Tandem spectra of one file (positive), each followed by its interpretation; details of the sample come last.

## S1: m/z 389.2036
84.0445/65.9 "C4H6NO+", 84.0809/11.3 "C5H10N+",
86.0966/100.0 "C5H12N+", 102.0550/25.1 "C4H8NO2+",
129.0659/66.3 "C5H9N2O2+", 129.1021/7.5 "C6H13N2O+",
132.1020/32.1 "C6H14NO2+", 143.1181/16.9 "C7H15N2O+",
147.0763/10.2 "C5H11N2O3+", 161.0924/10.3 "C6H13N2O3+",
171.1124/7.2 "C8H15N2O2+", 177.0870/14.1 "C6H13N2O4+",
183.1130/9.0 "C9H15N2O2+", 185.1649/29.2 "C10H21N2O+",
187.1075/8.9 "C8H15N2O3+", 195.0761/14.1 "C9H11N2O3+",
197.1286/13.4 "C10H17N2O2+", 201.0872/13.5 "C8H13N2O4+",
201.1234/36.4 "C9H17N2O3+", 212.1032/30.5 "C9H14N3O3+",
213.1594/11.7 "C11H21N2O2+", 229.1182/10.2 "C10H17N2O4+",
240.0981/56.0 "C10H14N3O4+", 241.0820/9.3 "C10H13N2O5+",
243.1340/20.1 "C11H19N2O4+", 258.1086/10.5 "C10H16N3O5+",
354.1682/8.3, 371.1922/12.5 "C16H27N4O6+"
Call: Likely formula C16H28N4O7 ([M+H]+, ion C16H29N4O7+). Confidence 0.94. RT = 2.5 min.
Structure candidates for C16H28N4O7 [M+H]+, most likely first: Gln-Glu-Ile, CCC(C)C(NC(=O)C(CCC(=O)O)NC(=O)C(N)CCC(N)=O)C(=O)O 6%; Glu-Gln-Ile, CCC(C)C(NC(=O)C(CCC(N)=O)NC(=O)C(N)CCC(=O)O)C(=O)O 4%; other 90%

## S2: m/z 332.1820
84.0445/2.4, 84.0810/2.5,
86.0965/100.0 "C5H12N+", 88.0395/3.3,
102.0549/6.1 "C4H8NO2+", 118.0863/4.3 "C5H12NO2+",
127.0866/8.6 "C6H11N2O+", 129.1024/2.0,
132.1020/4.9 "C6H14NO2+", 142.0863/9.9 "C7H12NO2+",
155.0814/4.5 "C7H11N2O2+", 169.0973/5.9 "C8H13N2O2+",
170.0814/2.5, 173.0921/9.3 "C7H13N2O3+",
187.1077/89.0 "C8H15N2O3+", 199.1805/42.6 "C11H23N2O+",
201.0870/4.3 "C8H13N2O4+", 201.1234/3.0,
215.1030/17.1 "C9H15N2O4+", 219.1342/5.0 "C9H19N2O4+",
227.1756/14.4 "C12H23N2O2+"
Call: Likely formula C14H25N3O6 ([M+H]+, ion C14H26N3O6+). Confidence 0.98. RT = 2.5 min.
Structure candidates for C14H25N3O6 [M+H]+, most likely first: Asp-Val-Val, CC(C)C(NC(=O)C(NC(=O)C(N)CC(=O)O)C(C)C)C(=O)O 14%; other 86%

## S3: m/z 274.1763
84.0446/2.5, 84.0809/9.8 "C5H10N+",
85.0844/2.1, 86.0966/52.4 "C5H12N+",
88.0394/2.5, 98.0966/4.3 "C6H12N+",
115.0867/100.0 "C5H11N2O+", 116.1074/4.4 "C6H14NO+",
118.0863/17.5 "C5H12NO2+", 120.0809/4.2 "C8H10N+",
129.1023/32.4 "C6H13N2O+", 132.1020/49.4 "C6H14NO2+",
143.0816/64.0 "C6H11N2O2+", 144.1021/12.7 "C7H14NO2+",
157.0974/29.3 "C7H13N2O2+", 157.1335/6.9 "C8H17N2O+",
175.1078/40.6 "C7H15N2O3+", 202.0649/2.1,
203.1391/25.3 "C9H19N2O3+", 211.1437/2.3,
229.1549/3.0, 256.0809/2.0,
274.1751/6.1 "C12H24N3O4+ (precursor)"
Call: Likely formula C12H23N3O4 ([M+H]+, ion C12H24N3O4+). Confidence 0.95. RT = 2.5 min.
Structure candidates for C12H23N3O4 [M+H]+, most likely first: Ala-Ala-Leu, CC(C)CC(NC(=O)C(C)NC(=O)C(C)N)C(=O)O 19%; Ala-Ala-Ile, CCC(C)C(NC(=O)C(C)NC(=O)C(C)N)C(=O)O 14%; other 67%

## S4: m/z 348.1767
84.0445/21.9 "C4H6NO+", 84.0810/12.7 "C5H10N+",
86.0966/100.0 "C5H12N+", 88.0395/6.8 "C3H6NO2+",
101.0712/8.6 "C4H9N2O+", 102.0550/14.0 "C4H8NO2+",
110.0715/6.9 "C5H8N3+", 120.0806/5.3 "C8H10N+",
126.0551/28.1 "C6H8NO2+", 129.0659/32.2 "C5H9N2O2+",
129.1023/5.1 "C6H13N2O+", 132.1020/75.0 "C6H14NO2+",
144.0655/15.3 "C6H10NO3+", 145.0974/13.5 "C6H13N2O2+",
153.0660/6.7 "C7H9N2O2+", 154.0499/12.9 "C7H8NO3+",
166.0856/6.0 "C9H12NO2+", 171.0765/77.2 "C7H11N2O3+",
173.0562/7.2 "C6H9N2O4+", 173.1284/5.6 "C8H17N2O2+",
189.0871/92.4 "C7H13N2O4+", 199.0711/16.2 "C8H11N2O4+",
201.1231/17.5 "C9H17N2O3+", 212.0920/6.7 "C10H14NO4+",
217.0822/93.0 "C8H13N2O5+", 219.1339/11.5 "C9H19N2O4+",
247.1292/21.3 "C10H19N2O5+", 251.1372/5.3
Call: Likely formula C14H25N3O7 ([M+H]+, ion C14H26N3O7+). Confidence 0.96. RT = 2.5 min

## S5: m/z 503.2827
75.0557/5.7 "C2H7N2O+", 84.0446/10.5 "C4H6NO+",
84.0810/5.5 "C5H10N+", 86.0965/42.2 "C5H12N+",
87.0554/7.3 "C3H7N2O+", 101.0710/7.5 "C4H9N2O+",
128.1069/9.6 "C7H14NO+", 129.1021/8.6 "C6H13N2O+",
130.0499/4.5 "C5H8NO3+", 133.0607/69.4 "C4H9N2O3+",
143.1180/85.7 "C7H15N2O+", 171.1129/56.7 "C8H15N2O2+",
173.1287/18.2 "C8H17N2O2+", 183.1121/6.1 "C9H15N2O2+",
186.0879/6.1 "C7H12N3O3+", 199.0708/9.3 "C8H11N2O4+",
201.1232/45.1 "C9H17N2O3+", 216.0984/14.9 "C8H14N3O4+",
217.0822/34.4 "C8H13N2O5+", 225.1602/13.6 "C12H21N2O2+",
227.0671/4.8, 234.1086/100.0 "C8H16N3O5+",
244.0934/8.0 "C9H14N3O5+", 270.1813/27.7 "C13H24N3O3+",
315.1672/12.9 "C13H23N4O5+", 333.1774/14.9 "C13H25N4O6+",
371.2287/25.6 "C17H31N4O5+", 485.2715/5.0 "C21H37N6O7+"
Call: Likely formula C21H38N6O8 ([M+H]+, ion C21H39N6O8+). Confidence 1.00. RT = 2.5 min

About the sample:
Organism listed for the study: Coral
Mass spectrometer: Q Exactive
Title: Coral Organelles
